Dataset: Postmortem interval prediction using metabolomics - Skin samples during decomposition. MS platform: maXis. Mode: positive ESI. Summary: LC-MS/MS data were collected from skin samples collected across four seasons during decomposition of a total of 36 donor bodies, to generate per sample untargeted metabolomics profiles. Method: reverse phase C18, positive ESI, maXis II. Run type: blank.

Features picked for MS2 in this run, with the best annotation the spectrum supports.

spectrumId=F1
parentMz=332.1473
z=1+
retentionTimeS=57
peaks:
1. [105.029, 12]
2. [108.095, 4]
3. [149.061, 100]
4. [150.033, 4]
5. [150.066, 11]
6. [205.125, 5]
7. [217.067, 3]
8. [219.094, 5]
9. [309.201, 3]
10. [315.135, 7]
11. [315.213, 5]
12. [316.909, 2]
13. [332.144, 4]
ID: Best structure, with high confidence: Diethylene glycol dibenzoate, O=C(OCCOCCOC(=O)c1ccccc1)c1ccccc1 (C18H18O5, [M+NH4]+). Class: Benzene and substituted derivatives.
Fragment ions: 149.061 C9H9O2+ (piece *CCOC(=O)c1ccccc1)
Structure candidates for C18H18O5 [M+NH4]+, most likely first: Diethylene glycol dibenzoate, O=C(OCCOCCOC(=O)c1ccccc1)c1ccccc1: 0.95; not listed: 0.05

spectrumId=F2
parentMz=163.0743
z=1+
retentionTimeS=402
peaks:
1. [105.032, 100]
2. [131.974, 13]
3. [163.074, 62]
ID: Ion formula C10H11O2+; adduct and structure open.
Fragment ions: 163.074 precursor; 105.032 C7H5O+ loss of C3H6O
Structure candidates for C10H10O2 [M+H]+, most likely first: Benzoylacetone, CC(=O)CC(=O)c1ccccc1: 0.25; Allyl benzoate, C=CCOC(=O)c1ccccc1: 0.11; not listed: 0.64
